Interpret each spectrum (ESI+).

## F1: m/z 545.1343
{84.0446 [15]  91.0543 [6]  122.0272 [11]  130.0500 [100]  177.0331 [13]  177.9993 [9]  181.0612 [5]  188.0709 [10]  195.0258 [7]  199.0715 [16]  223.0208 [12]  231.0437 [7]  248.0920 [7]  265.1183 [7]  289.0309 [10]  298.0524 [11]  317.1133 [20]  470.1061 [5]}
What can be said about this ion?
Ion C21H29N4O9S2+, likely [M+H]+ of C21H28N4O9S2; structure open. (p = 0.99). RT = 103 s.
Ranked candidates for C21H28N4O9S2 [M+H]+: NC(CSSCC(NC(=O)CCC(NC(=O)Cc1ccccc1)C(=O)O)C(=O)NCC(=O)O)C(=O)O (in silico), p=20% | not listed, p=80%

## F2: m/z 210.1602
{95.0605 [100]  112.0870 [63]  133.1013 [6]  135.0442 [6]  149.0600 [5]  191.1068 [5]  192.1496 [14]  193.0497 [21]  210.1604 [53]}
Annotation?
The ion is C11H20N3O+. (p = 1.00). RT = 110 s

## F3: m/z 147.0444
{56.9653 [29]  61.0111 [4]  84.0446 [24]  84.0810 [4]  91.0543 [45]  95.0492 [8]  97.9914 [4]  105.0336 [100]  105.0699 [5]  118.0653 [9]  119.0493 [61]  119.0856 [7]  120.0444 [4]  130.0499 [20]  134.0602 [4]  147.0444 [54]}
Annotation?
Main product ions: 119.0493 C8H7O+, 105.0336 C7H5O+, 91.0543 C7H7+. The ion is C9H7O2+. (p = 1.00). RT = 76 s

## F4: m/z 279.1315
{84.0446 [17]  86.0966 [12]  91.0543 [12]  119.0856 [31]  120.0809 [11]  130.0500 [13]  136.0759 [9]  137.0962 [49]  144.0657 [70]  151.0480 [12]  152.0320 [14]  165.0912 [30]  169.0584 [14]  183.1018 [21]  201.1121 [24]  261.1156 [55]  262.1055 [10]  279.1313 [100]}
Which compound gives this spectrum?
Fragment formulas: 201.1121 C10H17O4+, 183.1018 C10H15O3+, 165.0912 C10H13O2+, 144.0657 C6H10NO3+, 137.0962 C9H13O+, 119.0856 C9H11+. Ion C12H20N2NaO4+, likely [M+Na]+ of C12H20N2O4; structure open. (p = 0.98). RT = 138 s

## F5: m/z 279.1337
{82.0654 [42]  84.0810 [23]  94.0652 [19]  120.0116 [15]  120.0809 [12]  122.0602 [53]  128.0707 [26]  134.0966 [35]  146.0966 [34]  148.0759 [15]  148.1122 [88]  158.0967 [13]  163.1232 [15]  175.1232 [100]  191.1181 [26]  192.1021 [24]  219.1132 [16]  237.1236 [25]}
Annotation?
Fragment formulas: 175.1232 C11H15N2+, 148.1122 C10H14N+, 122.0602 C7H8NO+. Ion formula probably C14H19N2O4+. (p = 0.52). RT = 117 s

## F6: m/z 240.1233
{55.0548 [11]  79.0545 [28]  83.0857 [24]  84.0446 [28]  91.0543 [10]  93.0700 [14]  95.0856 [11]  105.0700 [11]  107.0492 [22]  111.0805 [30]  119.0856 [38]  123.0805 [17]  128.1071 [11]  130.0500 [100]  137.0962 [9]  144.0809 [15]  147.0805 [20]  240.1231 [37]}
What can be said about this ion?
The ion is C12H18NO4+. Class: Carboxylic acids and derivatives. (p = 1.00). RT = 133 s

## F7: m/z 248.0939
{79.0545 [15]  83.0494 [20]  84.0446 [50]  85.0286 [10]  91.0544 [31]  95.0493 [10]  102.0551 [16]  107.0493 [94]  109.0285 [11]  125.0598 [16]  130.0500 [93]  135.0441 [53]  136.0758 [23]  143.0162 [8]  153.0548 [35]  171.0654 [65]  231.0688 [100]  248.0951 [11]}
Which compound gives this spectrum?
The ion is C10H18NO4S+. (p = 0.97). RT = 84 s

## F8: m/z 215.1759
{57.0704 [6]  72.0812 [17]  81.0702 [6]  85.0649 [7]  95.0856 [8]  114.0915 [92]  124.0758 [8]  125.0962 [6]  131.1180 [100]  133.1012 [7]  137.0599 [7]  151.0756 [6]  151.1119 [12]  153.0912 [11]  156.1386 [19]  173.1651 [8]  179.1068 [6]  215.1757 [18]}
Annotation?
Ion C11H23N2O2+, likely [M+H]+ of C11H22N2O2; structure open. (p = 0.95). RT = 124 s

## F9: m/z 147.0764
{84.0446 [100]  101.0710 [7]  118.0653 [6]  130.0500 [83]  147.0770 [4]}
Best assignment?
Fragment formulas: 130.0500 C5H8NO3+, 101.0710 C4H9N2O+, 84.0446 C4H6NO+. The ion is C5H11N2O3+. May be an in-source fragment. (p = 1.00). RT = 90 s

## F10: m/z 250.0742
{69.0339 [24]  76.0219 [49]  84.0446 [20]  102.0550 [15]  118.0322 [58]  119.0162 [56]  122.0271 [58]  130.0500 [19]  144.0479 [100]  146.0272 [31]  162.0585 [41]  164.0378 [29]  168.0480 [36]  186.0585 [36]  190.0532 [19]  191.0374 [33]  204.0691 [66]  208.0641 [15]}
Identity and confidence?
Main product ions: 204.0691 C8H14NO3S+, 144.0479 C6H10NOS+, 122.0271 C3H8NO2S+, 119.0162 C4H7O2S+, 118.0322 C4H8NOS+, 76.0219 C2H6NS+. Ion C9H16NO5S+, likely [M+H]+ of C9H15NO5S; structure open. (p = 0.96). RT = 77 s.
Ranked candidates for C9H15NO5S [M+H]+: CC(=O)NC(CSCC(C)C(=O)O)C(=O)O, p=35% | 3-[(2R)-2-acetamido-2-carboxyethyl]sulfanylbutanoic acid, CC(=O)NC(CSC(C)CC(=O)O)C(=O)O, p=26% | not listed, p=39%

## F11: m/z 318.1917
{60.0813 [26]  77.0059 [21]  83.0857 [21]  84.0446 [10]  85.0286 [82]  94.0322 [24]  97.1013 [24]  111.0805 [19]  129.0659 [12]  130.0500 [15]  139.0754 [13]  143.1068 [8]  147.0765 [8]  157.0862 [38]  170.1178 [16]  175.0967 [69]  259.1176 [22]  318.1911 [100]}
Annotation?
Fragments are those of a acylcarnitine. Mass fits CAR 8:1;O2, C15H27NO6, as [M+H]+. RT = 122 s

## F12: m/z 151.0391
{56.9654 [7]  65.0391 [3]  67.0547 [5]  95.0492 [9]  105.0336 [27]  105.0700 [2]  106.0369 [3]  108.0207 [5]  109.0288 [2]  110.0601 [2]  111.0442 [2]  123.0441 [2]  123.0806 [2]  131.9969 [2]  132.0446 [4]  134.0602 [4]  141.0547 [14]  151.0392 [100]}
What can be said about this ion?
The ion is C8H7O3+. (p = 0.99). RT = 75 s

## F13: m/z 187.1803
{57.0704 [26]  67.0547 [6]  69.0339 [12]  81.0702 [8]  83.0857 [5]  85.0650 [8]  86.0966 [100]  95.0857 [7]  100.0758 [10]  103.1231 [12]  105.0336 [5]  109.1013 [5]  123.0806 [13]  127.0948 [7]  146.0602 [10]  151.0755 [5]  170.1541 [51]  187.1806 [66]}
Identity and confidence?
Ion C10H23N2O+, likely [M+H]+ of C10H22N2O; structure open. (p = 0.91). RT = 77 s.
Ranked candidates for C10H22N2O [M+H]+: C5:0 Cadaverine, CCCCC(=O)NCCCCCN (in silico), p=6% | N-(5-aminopentyl)-3-methylbutanamide, CC(C)CC(=O)NCCCCCN (in silico), p=5% | not listed, p=89%

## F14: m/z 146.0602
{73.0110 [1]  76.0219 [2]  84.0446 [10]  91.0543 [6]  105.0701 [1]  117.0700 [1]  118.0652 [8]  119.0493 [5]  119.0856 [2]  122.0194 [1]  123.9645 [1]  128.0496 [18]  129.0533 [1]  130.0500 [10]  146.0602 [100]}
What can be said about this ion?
The ion is C9H8NO+. (p = 0.98). RT = 122 s

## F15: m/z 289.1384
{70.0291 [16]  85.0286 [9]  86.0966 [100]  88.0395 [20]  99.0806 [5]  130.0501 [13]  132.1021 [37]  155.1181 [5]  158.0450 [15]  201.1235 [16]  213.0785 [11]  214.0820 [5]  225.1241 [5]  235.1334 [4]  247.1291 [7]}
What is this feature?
Ion C12H21N2O6+, likely [M+H]+ of C12H20N2O6; structure open. (p = 0.97). RT = 112 s

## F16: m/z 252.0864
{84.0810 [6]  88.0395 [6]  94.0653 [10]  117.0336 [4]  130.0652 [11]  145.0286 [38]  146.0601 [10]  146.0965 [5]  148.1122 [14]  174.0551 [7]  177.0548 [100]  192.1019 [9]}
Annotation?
Ion C12H14NO5+, likely [M+H]+ of C12H13NO5; structure open. (p = 0.98). RT = 125 s.
Ranked candidates for C12H13NO5 [M+H]+: N-feruloylglycine, COc1cc(C=CC(=O)NCC(=O)O)ccc1O, p=40% | COc1cc(C=CC(=O)O)ccc1OC(=O)CN (in silico), p=4% | not listed, p=56%

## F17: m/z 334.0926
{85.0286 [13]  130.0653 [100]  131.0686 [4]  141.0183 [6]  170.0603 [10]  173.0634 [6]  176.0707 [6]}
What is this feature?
Assigned ions: 170.0603 C11H8NO+, 130.0653 C9H8N+, 85.0286 C4H5O2+. The ion is C16H16NO7+. (p = 0.99). RT = 124 s.
Ranked candidates for C16H17NO8 [M+H-H2O]+: Indolylacetylglucuronide, O=C(Cc1c[nH]c2ccccc12)OC1OC(C(=O)O)C(O)C(O)C1O, p=7% | O=C(O)Cc1cn(C2OC(C(=O)O)C(O)C(O)C2O)c2ccccc12 (in silico), p=4% | not listed, p=89%

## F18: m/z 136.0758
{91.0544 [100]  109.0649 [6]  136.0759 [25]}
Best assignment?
The ion is C8H10NO+. (p = 1.00). RT = 87 s

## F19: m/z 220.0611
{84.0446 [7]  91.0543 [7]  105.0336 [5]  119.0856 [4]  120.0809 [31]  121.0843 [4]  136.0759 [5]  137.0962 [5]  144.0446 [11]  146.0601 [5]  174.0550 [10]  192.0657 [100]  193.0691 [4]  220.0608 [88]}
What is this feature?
Ion C11H10NO4+, likely [M+H]+ of C11H9NO4; structure open. Class: Quinolines and derivatives. (p = 0.96). RT = 117 s.
Ranked candidates for C11H9NO4 [M+H]+: 4-hydroxy-8-methoxyquinoline-2-carboxylic acid, COc1cccc2c(O)cc(C(=O)O)nc12, p=21% | 3-hydroxy-1-methyl-4-oxoquinoline-2-carboxylic acid, Cn1c(C(=O)O)c(O)c(=O)c2ccccc21, p=3% | not listed, p=76%

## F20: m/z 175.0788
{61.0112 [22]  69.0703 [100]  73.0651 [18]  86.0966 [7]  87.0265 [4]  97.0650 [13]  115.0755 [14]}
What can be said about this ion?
Fragments: 115.0755 C6H11O2+, 97.0650 C6H9O+, 87.0265 C4H7S+, 73.0651 C4H9O+, 69.0703 C5H9+, 61.0112 C2H5S+. The ion is C8H15O2S+. (p = 0.94). RT = 111 s

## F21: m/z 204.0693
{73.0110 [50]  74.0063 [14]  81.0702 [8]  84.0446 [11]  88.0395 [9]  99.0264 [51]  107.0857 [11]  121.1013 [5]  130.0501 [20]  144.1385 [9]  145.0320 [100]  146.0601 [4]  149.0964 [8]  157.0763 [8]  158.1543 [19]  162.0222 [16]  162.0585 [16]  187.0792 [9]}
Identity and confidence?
Peaks explained: 145.0320 C6H9O2S+, 99.0264 C5H7S+. The ion is C8H14NO3S+. (p = 1.00). RT = 112 s

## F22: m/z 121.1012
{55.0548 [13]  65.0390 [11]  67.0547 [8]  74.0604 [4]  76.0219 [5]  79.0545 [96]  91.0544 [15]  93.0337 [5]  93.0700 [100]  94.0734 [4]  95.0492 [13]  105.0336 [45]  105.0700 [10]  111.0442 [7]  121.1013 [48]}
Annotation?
The ion is C9H13+. (p = 1.00). RT = 125 s

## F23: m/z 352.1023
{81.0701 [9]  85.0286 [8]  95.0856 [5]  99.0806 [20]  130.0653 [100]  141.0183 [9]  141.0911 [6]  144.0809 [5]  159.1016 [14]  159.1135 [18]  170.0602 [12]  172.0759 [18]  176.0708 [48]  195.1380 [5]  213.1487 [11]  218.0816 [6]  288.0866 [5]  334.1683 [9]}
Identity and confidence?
Fragments: 176.0708 C10H10NO2+, 130.0653 C9H8N+. Ion C16H18NO8+, likely [M+H]+ of C16H17NO8; structure open. (p = 0.96). RT = 129 s.
Ranked candidates for C16H17NO8 [M+H]+: O=C(O)Cc1cn(C2OC(C(=O)O)C(O)C(O)C2O)c2ccccc12 (in silico), p=19% | Indolylacetylglucuronide, O=C(Cc1c[nH]c2ccccc12)OC1OC(C(=O)O)C(O)C(O)C1O, p=4% | not listed, p=77%

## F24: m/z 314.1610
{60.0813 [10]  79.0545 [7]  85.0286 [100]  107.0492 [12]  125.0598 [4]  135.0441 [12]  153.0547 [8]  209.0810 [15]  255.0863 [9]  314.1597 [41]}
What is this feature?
Main product ions: 209.0810 C11H13O4+, 135.0441 C8H7O2+, 85.0286 C4H5O2+. The ion is C15H24NO6+. (p = 1.00). RT = 97 s

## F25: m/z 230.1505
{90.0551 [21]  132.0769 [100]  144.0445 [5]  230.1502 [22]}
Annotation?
Ion C10H20N3O3+, likely [M+H]+ of C10H19N3O3; structure open. (p = 0.97). RT = 123 s

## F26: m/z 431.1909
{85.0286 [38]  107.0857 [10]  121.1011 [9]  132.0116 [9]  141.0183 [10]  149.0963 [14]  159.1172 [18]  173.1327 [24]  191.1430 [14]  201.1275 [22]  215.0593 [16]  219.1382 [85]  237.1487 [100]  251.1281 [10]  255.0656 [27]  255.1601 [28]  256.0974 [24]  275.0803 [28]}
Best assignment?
Ion C20H31O10+, likely [M+H]+ of C20H30O10; structure open. (p = 0.93). RT = 139 s

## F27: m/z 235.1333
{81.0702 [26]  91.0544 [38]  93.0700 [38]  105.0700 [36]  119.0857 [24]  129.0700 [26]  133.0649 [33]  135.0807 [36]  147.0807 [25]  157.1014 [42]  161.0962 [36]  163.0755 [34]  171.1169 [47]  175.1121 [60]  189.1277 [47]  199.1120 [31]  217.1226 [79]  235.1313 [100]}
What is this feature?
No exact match. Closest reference: Damsin, C=C1C(=O)OC2C1CCC(C)C1CCC(=O)C12C ([M+H]+ 249.1485), shifted by -14.0157 (-CH2). Likely C14H18O3, observed as [M+H]+. The formula is firmer than the structure. RT = 116 s

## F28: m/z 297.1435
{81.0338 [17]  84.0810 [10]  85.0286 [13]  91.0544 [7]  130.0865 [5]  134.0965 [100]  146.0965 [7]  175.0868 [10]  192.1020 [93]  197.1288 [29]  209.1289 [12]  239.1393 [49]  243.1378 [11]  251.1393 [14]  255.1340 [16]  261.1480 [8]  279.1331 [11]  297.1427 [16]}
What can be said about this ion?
Ion C14H21N2O5+, likely [M+H]+ of C14H20N2O5; structure open. Class: Carboxylic acids and derivatives. (p = 0.96). RT = 140 s.
Ranked candidates for C14H20N2O5 [M+H]+: CC(=O)NC(CCCCn1cccc1C(=O)CO)C(=O)O (in silico), p=11% | CC(=O)NC(CCCCn1c(C=O)ccc1CO)C(=O)O (in silico), p=3% | not listed, p=86%

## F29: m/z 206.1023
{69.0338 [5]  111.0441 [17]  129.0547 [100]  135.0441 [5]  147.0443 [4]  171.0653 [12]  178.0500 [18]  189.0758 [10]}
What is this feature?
Fragment formulas: 171.0653 C8H11O4+, 129.0547 C6H9O3+, 111.0441 C6H7O2+. Ion C8H16NO5+, likely [M+NH4]+ of C8H12O5; structure open. (p = 0.97). RT = 75 s.
Ranked candidates for C8H12O5 [M+NH4]+: 2-[(2S,5R)-5-(carboxymethyl)oxolan-2-yl]acetic acid, O=C(O)CC1CCC(CC(=O)O)O1, p=28% | not listed, p=72%

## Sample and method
Source: Homo sapiens
Acquired on: Q Exactive
Sample: extract: methanol; material: urine; method: C18 positive ESI, Q Exactive; clinical group: healthy
Study: Amerindians UrbanizationGradient
Tags: feces, urine, skin, urban
Repository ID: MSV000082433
